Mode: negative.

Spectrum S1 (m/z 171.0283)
65.0378,"14" [C5H5-];79.9556,"11";83.0485,"33" [C5H7O-];107.0488,"10";109.0279,"22" [C6H5O2-];127.0383,"81" [C6H7O3-];134.8638,"45";136.8607,"35";
153.0176,"34" [C7H5O4-];171.0284,"100" [C7H7O5- (precursor)]
Interpretation: Composition C7H7O5-; not identified further. RT 2.2 min. CE 30.

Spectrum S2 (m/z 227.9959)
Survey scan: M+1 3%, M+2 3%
79.9558,"23";80.9635,"11" [HO3S-];148.0387,"87" [C8H6NO2-];227.9959,"100" [C8H6NO5S- (precursor)]
Interpretation: Likely formula C8H7NO5S ([M-H]-, ion C8H6NO5S-). RT 2.2 min. CE 30.
Structure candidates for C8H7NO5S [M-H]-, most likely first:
- (2-oxo-1,3-dihydroindol-5-yl) hydrogen sulfate, O=C1Cc2cc(OS(=O)(=O)O)ccc2N1: 24%
- (5-hydroxy-1H-indol-6-yl) hydrogen sulfate, O=S(=O)(O)Oc1cc2[nH]ccc2cc1O: 6%
- 5,6-dihydroxyindole-1-sulfonic acid, O=S(=O)(O)n1ccc2cc(O)c(O)cc21: 5%
- something else: 65%

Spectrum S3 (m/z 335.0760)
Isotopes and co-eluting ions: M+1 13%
135.0436,"21" [C8H7O2-];161.0227,"100" [C9H5O3-];173.0441,"18" [C7H9O5-];179.0337,"19" [C9H7O4-];335.0761,"80" [C16H15O8- (precursor)]
Interpretation: Likely formula C16H16O8 ([M-H]-, ion C16H15O8-). RT 2.2 min. CE 30.
Structure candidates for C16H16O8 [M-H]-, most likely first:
- 3-Caffeoylquinic acid lactone, O=C(C=Cc1ccc(O)c(O)c1)OC1CC2(O)CC(OC2=O)C1O: 10%
- 4-Caffeoyl-1,5-quinide, O=C(C=Cc1ccc(O)c(O)c1)OC1C(O)CC2(O)CC1OC2=O: 9%
- 4-o-caffeoylshikimic acid, O=C(C=Cc1ccc(O)c(O)c1)OC1C(O)C=C(C(=O)O)CC1O: 4%
- Dactylifric acid, O=C(C=Cc1ccc(O)c(O)c1)OC1C=C(C(=O)O)CC(O)C1O: 4%
- O=C(C=Cc1ccc(O)c(O)c1)OC1CC2(O)CC(O)C1OC2=O: 3%
- something else: 70%

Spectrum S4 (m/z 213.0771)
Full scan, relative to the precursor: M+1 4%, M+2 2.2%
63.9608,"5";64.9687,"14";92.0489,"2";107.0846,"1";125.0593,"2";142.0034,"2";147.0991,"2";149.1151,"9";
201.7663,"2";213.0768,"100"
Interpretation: No confident match or formula. RT 2.3 min. CE 30.

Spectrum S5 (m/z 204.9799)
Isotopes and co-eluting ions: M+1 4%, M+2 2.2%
61.9867,"12";79.9558,"13";80.9636,"18" [HO3S-];97.0280,"10" [C5H5O2-];99.9240,"19";115.9192,"9";125.0227,"100" [C6H5O3-];204.9801,"51" [C6H5O6S- (precursor)]
Interpretation: Composition C6H5O6S-; not identified further. RT 2.3 min. CE 30.

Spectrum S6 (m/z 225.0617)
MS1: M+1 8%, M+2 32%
72.0439,"9" [C3H6NO-];127.0496,"43" [C5H7N2O2-];140.0448,"20" [C5H6N3O2-];154.0245,"13" [C5H4N3O3-];154.0606,"36" [C6H8N3O2-];181.0496,"4";197.0309,"5" [C6H5N4O4-];197.0665,"100" [C7H9N4O3-];
225.0621,"11" [C8H9N4O4- (precursor)]
Interpretation: Composition C8H9N4O4-; not identified further. RT 2.3 min. CE 30.

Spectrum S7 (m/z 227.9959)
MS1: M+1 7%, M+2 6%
79.9558,"22";80.9636,"11" [HO3S-];96.9582,"5" [HO4S-];148.0387,"85" [C8H6NO2-];188.0300,"5";227.9958,"100" [C8H6NO5S- (precursor)]
Interpretation: Likely formula C8H7NO5S ([M-H]-, ion C8H6NO5S-). RT 2.3 min. CE 30.
Structure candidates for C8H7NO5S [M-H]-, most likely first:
- (2-oxo-1,3-dihydroindol-5-yl) hydrogen sulfate, O=C1Cc2cc(OS(=O)(=O)O)ccc2N1: 24%
- (5-hydroxy-1H-indol-6-yl) hydrogen sulfate, O=S(=O)(O)Oc1cc2[nH]ccc2cc1O: 6%
- 5,6-dihydroxyindole-1-sulfonic acid, O=S(=O)(O)n1ccc2cc(O)c(O)cc21: 5%
- something else: 65%

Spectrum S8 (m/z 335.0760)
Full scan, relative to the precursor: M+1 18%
135.0434,"20" [C8H7O2-];161.0228,"100" [C9H5O3-];173.0437,"14" [C7H9O5-];179.0333,"20" [C9H7O4-];200.2553,"4";335.0757,"80" [C16H15O8- (precursor)]
Interpretation: Likely formula C16H16O8 ([M-H]-, ion C16H15O8-). RT 2.3 min. CE 30.
Structure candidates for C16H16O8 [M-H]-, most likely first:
- 3-Caffeoylquinic acid lactone, O=C(C=Cc1ccc(O)c(O)c1)OC1CC2(O)CC(OC2=O)C1O: 10%
- 4-Caffeoyl-1,5-quinide, O=C(C=Cc1ccc(O)c(O)c1)OC1C(O)CC2(O)CC1OC2=O: 9%
- 4-o-caffeoylshikimic acid, O=C(C=Cc1ccc(O)c(O)c1)OC1C(O)C=C(C(=O)O)CC1O: 4%
- Dactylifric acid, O=C(C=Cc1ccc(O)c(O)c1)OC1C=C(C(=O)O)CC(O)C1O: 4%
- O=C(C=Cc1ccc(O)c(O)c1)OC1CC2(O)CC(O)C1OC2=O: 3%
- something else: 70%

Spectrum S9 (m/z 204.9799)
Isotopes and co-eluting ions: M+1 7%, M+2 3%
61.9866,"11";79.9558,"12";80.9634,"14" [HO3S-];97.0277,"9" [C5H5O2-];99.9242,"17";125.0227,"100" [C6H5O3-];204.9795,"40" [C6H5O6S- (precursor)]
Interpretation: Composition C6H5O6S-; not identified further. RT 2.3 min. CE 30.

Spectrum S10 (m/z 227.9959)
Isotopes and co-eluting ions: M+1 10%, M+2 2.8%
79.9557,"46";80.9630,"9";148.0388,"98" [C8H6NO2-];188.0297,"27";189.0536,"5";227.9946,"100" [C8H6NO5S- (precursor)]
Interpretation: Likely formula C8H7NO5S ([M-H]-, ion C8H6NO5S-). RT 2.3 min. CE 30.
Structure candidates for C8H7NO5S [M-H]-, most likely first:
- (2-oxo-1,3-dihydroindol-5-yl) hydrogen sulfate, O=C1Cc2cc(OS(=O)(=O)O)ccc2N1: 24%
- (5-hydroxy-1H-indol-6-yl) hydrogen sulfate, O=S(=O)(O)Oc1cc2[nH]ccc2cc1O: 6%
- 5,6-dihydroxyindole-1-sulfonic acid, O=S(=O)(O)n1ccc2cc(O)c(O)cc21: 5%
- something else: 65%

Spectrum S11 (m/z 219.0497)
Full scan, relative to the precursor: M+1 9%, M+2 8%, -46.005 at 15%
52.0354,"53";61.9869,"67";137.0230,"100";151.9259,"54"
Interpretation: Composition C7H8N4NaO3-; not identified further. This ion alone may not settle the call. RT 2.4 min. CE 30.

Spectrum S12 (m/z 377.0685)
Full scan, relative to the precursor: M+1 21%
253.1228,"12";297.1123,"94" [C18H17O4-];377.0686,"100" [C18H17O7S- (precursor)]
Interpretation: Likely formula C18H18O7S ([M-H]-, ion C18H17O7S-). RT 2.4 min. CE 30.
Structure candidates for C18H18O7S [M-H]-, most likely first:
- Enterolactone 3''-sulfate, O=C1OCC(Cc2cccc(OS(=O)(=O)O)c2)C1Cc1cccc(O)c1: 22%
- Enterolactone 3'-sulfate, O=C1OCC(Cc2cccc(O)c2)C1Cc1cccc(OS(=O)(=O)O)c1: 22%
- something else: 56%

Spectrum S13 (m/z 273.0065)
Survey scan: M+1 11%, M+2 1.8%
178.0256,"37" [C9H6O4-•];193.0492,"100" [C10H9O4-];273.0064,"37" [C10H9O7S- (precursor)]
Interpretation: Likely formula C10H10O7S ([M-H]-, ion C10H9O7S-). RT 2.4 min. CE 30.
Structure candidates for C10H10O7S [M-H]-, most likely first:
- ferulic acid 4-sulfate, COc1cc(C=CC(=O)O)ccc1OS(=O)(=O)O: 48%
- Isoferulic acid 3-sulfate, COc1ccc(C=CC(=O)O)cc1OS(=O)(=O)O: 9%
- something else: 43%

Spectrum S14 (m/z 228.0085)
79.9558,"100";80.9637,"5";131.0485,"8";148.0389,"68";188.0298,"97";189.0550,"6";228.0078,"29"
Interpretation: Not annotated. RT 2.4 min. CE 30.

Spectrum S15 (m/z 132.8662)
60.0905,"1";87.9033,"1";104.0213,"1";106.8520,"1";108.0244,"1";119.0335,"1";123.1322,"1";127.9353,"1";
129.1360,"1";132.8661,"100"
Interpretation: Unassigned. RT 2.4 min. CE 30.

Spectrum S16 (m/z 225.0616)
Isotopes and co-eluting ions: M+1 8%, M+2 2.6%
72.0438,"9" [C3H6NO-];127.0496,"35" [C5H7N2O2-];140.0449,"18" [C5H6N3O2-];154.0241,"5" [C5H4N3O3-];154.0605,"33" [C6H8N3O2-];197.0665,"100" [C7H9N4O3-];225.0604,"11" [C8H9N4O4- (precursor)]
Interpretation: Composition C8H9N4O4-; not identified further. RT 2.4 min. CE 30.

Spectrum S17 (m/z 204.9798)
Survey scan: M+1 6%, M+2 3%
79.9555,"12";80.9634,"10" [HO3S-];97.0278,"9" [C5H5O2-];125.0228,"100" [C6H5O3-];197.2456,"12";204.9798,"43" [C6H5O6S- (precursor)]
Interpretation: Likely formula C6H6O6S ([M-H]-, ion C6H5O6S-). RT 2.4 min. CE 30.

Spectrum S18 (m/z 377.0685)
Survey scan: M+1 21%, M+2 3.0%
107.0485,"5" [C7H7O-];165.0543,"4" [C9H9O3-];189.0535,"4" [C11H9O3-];253.1224,"14" [C17H17O2-];297.1119,"100" [C18H17O4-];377.0685,"93" [C18H17O7S- (precursor)]
Interpretation: Likely formula C18H18O7S ([M-H]-, ion C18H17O7S-). RT 2.4 min. CE 30.
Structure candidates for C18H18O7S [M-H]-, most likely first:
- Enterolactone 3''-sulfate, O=C1OCC(Cc2cccc(OS(=O)(=O)O)c2)C1Cc1cccc(O)c1: 22%
- Enterolactone 3'-sulfate, O=C1OCC(Cc2cccc(O)c2)C1Cc1cccc(OS(=O)(=O)O)c1: 22%
- something else: 56%

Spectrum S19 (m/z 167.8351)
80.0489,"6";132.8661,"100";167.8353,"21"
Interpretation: No annotation. RT 2.4 min. CE 30.

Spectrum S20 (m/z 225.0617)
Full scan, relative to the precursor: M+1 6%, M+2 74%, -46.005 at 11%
72.0438,"9" [C3H6NO-];127.0495,"35" [C5H7N2O2-];140.0448,"20" [C5H6N3O2-];154.0239,"26" [C5H4N3O3-];154.0604,"33" [C6H8N3O2-];197.0665,"100" [C7H9N4O3-];201.0906,"6";225.0605,"11" [C8H9N4O4- (precursor)]
Interpretation: Composition C8H9N4O4-; not identified further. RT 2.4 min. CE 30.

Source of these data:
Species: Homo sapiens
Mass spectrometer: Thermo Q Exactive Plus Orbitrap
Method: HILIC, negative mode
Material: jejunum lumen supernatant
Time: time point 16
Run details: factor: Time point 16
Data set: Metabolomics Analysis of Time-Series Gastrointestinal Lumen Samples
